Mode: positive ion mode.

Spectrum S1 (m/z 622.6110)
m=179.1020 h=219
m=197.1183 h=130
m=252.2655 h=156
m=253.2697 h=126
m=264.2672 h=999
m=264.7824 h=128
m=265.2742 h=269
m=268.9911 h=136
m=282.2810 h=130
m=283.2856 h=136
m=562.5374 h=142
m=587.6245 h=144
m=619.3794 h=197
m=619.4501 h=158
Cer 18:1;O2/22:0, C40H79NO3, [M+H]+; ceramide by its class-specific fragments. It comes off at 10.0 min.
Peak assignments: 252.2655: C17H34N+; 264.2672: C18H34N+

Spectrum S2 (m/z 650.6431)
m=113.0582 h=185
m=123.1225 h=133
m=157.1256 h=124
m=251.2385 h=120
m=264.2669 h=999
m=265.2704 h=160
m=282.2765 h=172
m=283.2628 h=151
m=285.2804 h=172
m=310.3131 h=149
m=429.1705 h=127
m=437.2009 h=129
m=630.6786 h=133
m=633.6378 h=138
Lipid: Cer 18:1;O2/24:0 (C42H83NO3, [M+H]+). Double-bond positions are not determined. It comes off at 12.3 min.
Peak assignments: 113.0582: C6H9O2+; 264.2669: C18H34N+; 282.2765: C18H36NO+; 283.2628: C18H35O2+

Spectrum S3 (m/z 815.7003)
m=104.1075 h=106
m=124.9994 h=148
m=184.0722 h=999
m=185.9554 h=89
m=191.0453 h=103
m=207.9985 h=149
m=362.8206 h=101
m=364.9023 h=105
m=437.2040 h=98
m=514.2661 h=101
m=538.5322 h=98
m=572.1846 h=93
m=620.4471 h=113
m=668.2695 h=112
Fragments are those of a sphingomyelin. Mass fits SM 42:1;O2, C47H95N2O6P, as [M+H]+. It comes off at 6.7 min.
Peak assignments: 104.1075: C5H14NO+; 124.9994: C2H6O4P+; 207.9985: C5H7NO6P+

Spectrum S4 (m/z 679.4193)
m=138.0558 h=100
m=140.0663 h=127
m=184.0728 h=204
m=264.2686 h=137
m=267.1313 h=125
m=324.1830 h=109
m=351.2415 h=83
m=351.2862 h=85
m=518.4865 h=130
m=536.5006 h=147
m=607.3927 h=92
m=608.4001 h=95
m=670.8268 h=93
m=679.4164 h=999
No annotation. It comes off at 8.5 min.

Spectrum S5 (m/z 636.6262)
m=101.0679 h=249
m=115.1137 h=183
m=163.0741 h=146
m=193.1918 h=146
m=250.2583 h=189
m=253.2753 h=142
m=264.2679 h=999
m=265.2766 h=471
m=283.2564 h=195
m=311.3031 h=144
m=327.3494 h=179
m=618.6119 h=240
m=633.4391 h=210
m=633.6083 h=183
ceramide; Cer 18:1;O2/23:0; C41H81NO3; [M+H]+. It comes off at 10.5 min.
Peak assignments: 264.2679: C18H34N+; 618.6119: C41H80NO2+ (loss of H2O)

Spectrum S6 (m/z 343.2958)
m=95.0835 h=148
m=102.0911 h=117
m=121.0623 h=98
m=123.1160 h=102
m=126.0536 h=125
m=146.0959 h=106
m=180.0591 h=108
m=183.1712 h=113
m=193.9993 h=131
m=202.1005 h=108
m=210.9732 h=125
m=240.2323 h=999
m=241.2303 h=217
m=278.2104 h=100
Ion formula C19H39N2O3+; adduct and structure open. It comes off at 5.5 min.
Peak assignments: 102.0911: C5H12NO+; 123.1160: C9H15+; 126.0536: C6H8NO2+; 146.0959: C10H12N+ (loss of C9H27NO3); 240.2323: C15H30NO+ (loss of C4H9NO2)

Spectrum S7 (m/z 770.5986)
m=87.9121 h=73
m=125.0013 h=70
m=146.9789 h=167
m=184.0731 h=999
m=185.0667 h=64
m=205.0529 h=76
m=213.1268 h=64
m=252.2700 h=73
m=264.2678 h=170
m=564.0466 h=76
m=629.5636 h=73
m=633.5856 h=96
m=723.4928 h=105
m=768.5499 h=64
Unassigned. It comes off at 8.7 min.

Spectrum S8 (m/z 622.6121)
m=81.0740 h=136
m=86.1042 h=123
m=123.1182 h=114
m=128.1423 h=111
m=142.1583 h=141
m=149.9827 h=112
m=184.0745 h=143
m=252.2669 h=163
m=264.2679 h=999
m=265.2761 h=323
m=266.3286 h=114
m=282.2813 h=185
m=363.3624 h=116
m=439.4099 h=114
Lipid: Cer 18:1;O2/22:0 (C40H79NO3, [M+H]+). Double-bond positions are not determined. It comes off at 9.4 min.
Peak assignments: 128.1423: C8H18N+; 142.1583: C9H20N+; 252.2669: C17H34N+; 264.2679: C18H34N+; 363.3624: C25H47O+; 439.4099: C28H55O3+ (loss of C12H25N)

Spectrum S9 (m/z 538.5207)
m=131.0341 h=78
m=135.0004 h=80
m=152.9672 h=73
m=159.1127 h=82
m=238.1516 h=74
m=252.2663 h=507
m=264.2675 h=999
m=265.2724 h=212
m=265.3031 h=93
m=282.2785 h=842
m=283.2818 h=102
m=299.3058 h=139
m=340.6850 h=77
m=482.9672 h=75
Head-group and chain ions give ceramide: Cer 18:1;O2/16:0, C34H67NO3, [M+H]+. It comes off at 12.4 min.
Peak assignments: 252.2663: C17H34N+; 264.2675: C18H34N+; 282.2785: C18H36NO+

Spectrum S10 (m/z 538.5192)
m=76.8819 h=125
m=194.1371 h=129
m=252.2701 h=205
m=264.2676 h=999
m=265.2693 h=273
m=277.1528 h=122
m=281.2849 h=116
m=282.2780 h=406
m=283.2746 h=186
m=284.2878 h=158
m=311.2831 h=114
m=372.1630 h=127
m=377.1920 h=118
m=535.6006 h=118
ceramide; Cer 18:1;O2/16:0; C34H67NO3; [M+H]+. It comes off at 13.1 min.
Peak assignments: 264.2676: C18H34N+; 281.2849: C19H37O+; 282.2780: C18H36NO+

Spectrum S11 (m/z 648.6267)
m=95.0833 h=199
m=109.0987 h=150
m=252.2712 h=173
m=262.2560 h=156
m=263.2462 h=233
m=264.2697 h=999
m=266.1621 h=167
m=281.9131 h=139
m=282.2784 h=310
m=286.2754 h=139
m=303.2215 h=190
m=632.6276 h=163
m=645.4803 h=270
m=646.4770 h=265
Head-group and chain ions give ceramide: Cer 18:1;O2/24:1, C42H81NO3, [M+H]+. It comes off at 10.0 min.
Peak assignments: 264.2697: C18H34N+; 282.2784: C18H36NO+; 286.2754: C17H36NO2+

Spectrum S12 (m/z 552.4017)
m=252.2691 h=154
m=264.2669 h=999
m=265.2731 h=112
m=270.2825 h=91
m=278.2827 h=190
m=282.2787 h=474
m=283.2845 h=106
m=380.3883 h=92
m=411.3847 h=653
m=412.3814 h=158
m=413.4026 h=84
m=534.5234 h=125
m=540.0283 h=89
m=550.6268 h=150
Fragments are those of a lysophosphatidylethanolamine. Mass fits LPE 23:0, C28H58NO7P, as [M+H]+. It comes off at 9.4 min.
Peak assignments: 252.2691: C17H34N+; 264.2669: C18H34N+; 278.2827: C19H36N+; 282.2787: C18H36NO+; 380.3883: C25H50NO+ (loss of C3H9O6P); 411.3847: C26H51O3+ (loss of C2H8NO4P)

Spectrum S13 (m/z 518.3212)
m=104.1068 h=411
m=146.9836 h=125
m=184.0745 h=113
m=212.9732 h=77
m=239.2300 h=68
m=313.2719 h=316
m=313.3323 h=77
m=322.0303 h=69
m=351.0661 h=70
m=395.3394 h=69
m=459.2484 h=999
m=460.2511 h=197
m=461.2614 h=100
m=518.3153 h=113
Lipid LPC 16:0 (C24H50NO7P, [M+Na]+); chains and positions are not fixed. It comes off at 6.7 min.
Peak assignments: 104.1068: C5H14NO+; 146.9836: C4H4O4P+; 313.2719: C19H37O3+; 459.2484: C21H41NaO7P+ (loss of C3H9N); 461.2614: C21H43NaO7P+ (loss of C3H7N); 518.3153: C24H50NNaO7P+ (precursor)

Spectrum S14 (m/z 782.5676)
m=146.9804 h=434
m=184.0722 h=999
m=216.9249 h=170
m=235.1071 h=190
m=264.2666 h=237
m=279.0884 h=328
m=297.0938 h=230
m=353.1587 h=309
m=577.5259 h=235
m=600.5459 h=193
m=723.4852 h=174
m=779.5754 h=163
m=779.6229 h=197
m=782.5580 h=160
Ion formula C42H82NNaO8P+; adduct and structure open. This ion alone may not settle the call. It comes off at 12.4 min.
Peak assignments: 146.9804: C2H5NaO4P+; 723.4852: C39H73NaO8P+ (loss of C3H9N); 782.5580: C42H82NNaO8P+ (precursor)

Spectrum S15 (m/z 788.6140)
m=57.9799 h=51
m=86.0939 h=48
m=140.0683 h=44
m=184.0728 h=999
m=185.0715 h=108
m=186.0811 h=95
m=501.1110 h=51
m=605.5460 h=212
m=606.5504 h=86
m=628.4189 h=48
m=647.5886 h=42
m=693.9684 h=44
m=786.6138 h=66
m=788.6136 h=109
Level 3: PC 36:1 | C44H86NO8P | [M+H]+. It comes off at 7.5 min.
Peak assignments: 605.5460: C39H73O4+ (loss of C5H14NO4P); 788.6136: C44H87NO8P+ (precursor)

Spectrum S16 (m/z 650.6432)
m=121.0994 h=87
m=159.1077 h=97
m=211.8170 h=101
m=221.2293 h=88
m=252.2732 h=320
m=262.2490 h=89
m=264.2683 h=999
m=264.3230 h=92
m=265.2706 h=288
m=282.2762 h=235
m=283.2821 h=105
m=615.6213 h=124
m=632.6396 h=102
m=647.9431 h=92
Level 3: Cer 18:1;O2/24:0 | C42H83NO3 | [M+H]+. It comes off at 13.0 min.
Peak assignments: 121.0994: C9H13+; 264.2683: C18H34N+; 282.2762: C18H36NO+

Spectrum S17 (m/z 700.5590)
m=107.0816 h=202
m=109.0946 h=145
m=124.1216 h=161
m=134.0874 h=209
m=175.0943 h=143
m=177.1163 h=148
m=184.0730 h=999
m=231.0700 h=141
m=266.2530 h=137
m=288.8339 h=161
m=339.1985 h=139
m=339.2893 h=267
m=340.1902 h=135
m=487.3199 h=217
No annotation. It comes off at 9.1 min.

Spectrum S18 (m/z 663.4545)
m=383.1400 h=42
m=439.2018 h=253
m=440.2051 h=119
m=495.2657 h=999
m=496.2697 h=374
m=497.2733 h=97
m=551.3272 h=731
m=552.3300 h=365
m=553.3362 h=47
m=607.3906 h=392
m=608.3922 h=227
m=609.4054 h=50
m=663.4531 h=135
[M+H]+ of Tris(2,4-di-tert-butylphenyl)phosphate (C42H63O4P); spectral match. c1(OP(=O)(Oc2ccc(C(C)(C)C)cc2C(C)(C)C)Oc2ccc(C(C)(C)C)cc2C(C)(C)C)ccc(C(C)(C)C)cc1C(C)(C)C. It comes off at 12.9 min.
Peak assignments: 383.1400: C22H24O4P+; 439.2018: C26H32O4P+; 495.2657: C30H40O4P+ (loss of C12H24); 551.3272: C34H48O4P+ (loss of C8H16); 607.3906: C38H56O4P+ (loss of C4H8); 663.4531: C42H64O4P+ (precursor)

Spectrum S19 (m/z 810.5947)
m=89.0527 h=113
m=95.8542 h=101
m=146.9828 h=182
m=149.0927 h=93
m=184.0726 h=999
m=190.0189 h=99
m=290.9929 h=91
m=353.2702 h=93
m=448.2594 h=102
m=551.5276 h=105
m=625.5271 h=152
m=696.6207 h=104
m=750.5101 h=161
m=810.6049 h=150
Ion formula C44H86NNaO8P+; adduct and structure open. Class: Glycerophospholipids. This ion alone may not settle the call. It comes off at 7.5 min.
Peak assignments: 146.9828: C4H4O4P+; 149.0927: C8H14NaO+; 810.6049: C44H86NNaO8P+ (precursor)

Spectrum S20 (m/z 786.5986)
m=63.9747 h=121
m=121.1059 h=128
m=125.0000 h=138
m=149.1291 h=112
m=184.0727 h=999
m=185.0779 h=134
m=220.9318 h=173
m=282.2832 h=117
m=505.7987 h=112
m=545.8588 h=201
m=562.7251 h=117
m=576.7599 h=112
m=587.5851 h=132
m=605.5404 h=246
Level 3: PC 36:2 | C44H84NO8P | [M+H]+. Sum composition; the individual chains are not resolved. It comes off at 13.5 min.
Peak assignments: 125.0000: C2H6O4P+

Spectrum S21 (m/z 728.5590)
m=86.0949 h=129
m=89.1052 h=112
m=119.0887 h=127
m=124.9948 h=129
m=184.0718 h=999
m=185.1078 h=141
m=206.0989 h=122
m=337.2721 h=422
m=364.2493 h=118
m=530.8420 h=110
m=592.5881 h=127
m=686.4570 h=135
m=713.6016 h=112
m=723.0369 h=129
Tentative composition C41H79NO7P+. It comes off at 8.7 min.
Peak assignments: 86.0949: C5H12N+; 337.2721: C21H37O3+; 364.2493: C21H34NO4+

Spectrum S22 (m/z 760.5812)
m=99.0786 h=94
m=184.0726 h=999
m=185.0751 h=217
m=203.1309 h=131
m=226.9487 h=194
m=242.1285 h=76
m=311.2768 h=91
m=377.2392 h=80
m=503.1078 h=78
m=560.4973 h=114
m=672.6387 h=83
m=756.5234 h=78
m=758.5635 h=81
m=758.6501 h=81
Level 3: PC 34:1 | C42H82NO8P | [M+H]+. Sum composition; the individual chains are not resolved. It comes off at 12.6 min.

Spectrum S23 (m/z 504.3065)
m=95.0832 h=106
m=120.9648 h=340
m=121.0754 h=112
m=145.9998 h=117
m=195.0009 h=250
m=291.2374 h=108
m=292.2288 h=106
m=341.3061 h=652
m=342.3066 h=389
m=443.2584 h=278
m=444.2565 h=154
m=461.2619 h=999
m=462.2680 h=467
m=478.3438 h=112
Ion formula C23H48NNaO7P+; adduct and structure open. Class: Glycerophospholipids. It comes off at 7.4 min.
Peak assignments: 145.9998: C4H5NO3P+; 195.0009: C3H9NaO6P+; 341.3061: C21H41O3+ (loss of C2H7NNaO4P); 461.2619: C21H43NaO7P+ (loss of C2H5N)

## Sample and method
Source given for the study: Homo sapiens
Mass spectrometer: maXis
Preparation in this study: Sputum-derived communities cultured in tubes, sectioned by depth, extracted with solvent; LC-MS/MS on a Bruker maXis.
Material: sputum culture section
Project: 3D WinCF Tubes
Keywords: cystic fibrosis
